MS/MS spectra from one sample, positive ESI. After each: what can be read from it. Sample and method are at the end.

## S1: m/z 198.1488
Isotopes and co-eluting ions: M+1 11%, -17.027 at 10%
123.081 1.000 "C8H11O+ (loss of C3H9NO)"; 198.149 0.431 "C11H20NO2+ precursor"; 122.097 0.178 "C8H12N+ (loss of C3H8O2)"; 121.102 0.166 "C9H13+ (loss of C2H7NO2)"; 181.122 0.117 "C11H17O2+ (loss of NH3)"; 101.060 0.115 "C5H9O2+ (loss of C6H11N)"; 141.091 0.115 "C8H13O2+ (loss of C3H7N)"; 180.138 0.113 "C11H18NO+ (loss of H2O)"; 98.097 0.113 "C6H12N+"; 100.076 0.094 "C5H10NO+ (loss of C6H10O)"
Assignment: Composition C11H20NO2+; not identified further. Retention 27.7 min. Energy setting: 35.

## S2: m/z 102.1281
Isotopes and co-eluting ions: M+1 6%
102.128 1.000 "C6H16N+ precursor"; 60.082 0.372 "C3H10N+ (loss of C3H6)"; 74.097 0.032 "C4H12N+ (loss of C2H4)"; 58.066 0.027 "C3H8N+ (loss of C3H8)"; 74.061 0.021; 65.951 0.019; 81.968 0.017
Assignment: Composition C6H16N+; not identified further. Likely class: Organonitrogen compounds. Retention 27.9 min. Energy setting: 35.

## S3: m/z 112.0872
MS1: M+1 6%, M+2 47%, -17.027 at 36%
95.061 1.000 "C5H7N2+ (loss of NH3)"
Assignment: [M+H]+ of C5H9N3: Histamine, NCCc1c[nH]cn1, or an isomer much like it. Likely class: Organonitrogen compounds. Retention 27.7 min. Energy setting: 35.
Possible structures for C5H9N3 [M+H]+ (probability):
Histamine, NCCc1c[nH]cn1: 0.48
not listed: 0.52

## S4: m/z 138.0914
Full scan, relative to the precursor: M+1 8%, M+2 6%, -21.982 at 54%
138.092 1.000 "C8H12NO+ precursor"; 121.089 0.051; 120.081 0.028 "C8H10N+ (loss of H2O)"; 77.104 0.015
Assignment: Composition C8H12NO+; not identified further. Retention 27.7 min. Energy setting: 35.
Possible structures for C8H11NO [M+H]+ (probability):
N-(2,6-dimethylphenyl)hydroxylamine, Cc1cccc(C)c1NO: 0.08
N-methyl-N-(2-methylphenyl)hydroxylamine, Cc1ccccc1N(C)O: 0.05
N,N-Dimethylaniline N-oxide, C[N+](C)([O-])c1ccccc1: 0.05
not listed: 0.82

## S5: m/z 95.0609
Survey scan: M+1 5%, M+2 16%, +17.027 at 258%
95.061 1.000 "C5H7N2+ precursor"; 68.050 0.168 "C4H6N+ (loss of HCN)"; 54.035 0.051 "C3H4N+ (loss of C2H3N)"; 53.998 0.035; 90.017 0.019; 78.994 0.016; 66.045 0.015
Assignment: Composition C5H7N2+; not identified further. Retention 27.8 min. Energy setting: 35.

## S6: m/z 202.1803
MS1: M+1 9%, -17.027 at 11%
202.180 1.000 "C11H24NO2+ precursor"; 102.092 0.591 "C5H12NO+"; 62.061 0.153 "C2H8NO+"; 132.890 0.030
Assignment: Composition C11H24NO2+; not identified further. Retention 27.9 min. Energy setting: 35.
Possible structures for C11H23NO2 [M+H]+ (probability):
4-Hydroxy-1-(2-hydroxyethyl)-2,2,6,6-tetramethylpiperidine, CC1(C)CC(O)CC(C)(C)N1CCO: 0.47
not listed: 0.53

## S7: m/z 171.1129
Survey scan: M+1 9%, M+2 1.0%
125.108 1.000 "C7H13N2+ (loss of CH2O2)"; 171.113 0.913 "C8H15N2O2+ precursor"; 89.072 0.447 "C3H9N2O+ (loss of C5H6O)"; 72.045 0.293 "C3H6NO+ (loss of C5H9NO)"; 143.118 0.084 "C7H15N2O+ (loss of CO)"; 83.086 0.072 "C6H11+ (loss of C2H4N2O2)"; 126.092 0.066 "C7H12NO+ (loss of CH3NO)"
Assignment: Composition C8H15N2O2+; not identified further. Retention 27.7 min. Energy setting: 35.

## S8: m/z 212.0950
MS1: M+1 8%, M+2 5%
212.095 1.000 "C7H18NO4S+ precursor"; 90.092 0.138 "C4H12NO+"; 123.011 0.081 "C3H7O3S+ (loss of C4H11NO)"; 72.082 0.042 "C4H10N+"; 168.069 0.037 "C5H14NO3S+ (loss of C2H4O)"
Assignment: Composition C7H18NO4S+; not identified further. Retention 27.7 min. Energy setting: 35.
Possible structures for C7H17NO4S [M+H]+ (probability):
C[N+](C)(CCO)CCCS(=O)(=O)[O-]: 0.30
not listed: 0.70

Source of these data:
Species: Mus musculus
Mass spectrometer: Thermo Q Exactive Orbitrap
Sample: treatment: IL-2 and IL-15 stimulation; material: primary NK cells from spleen
Title: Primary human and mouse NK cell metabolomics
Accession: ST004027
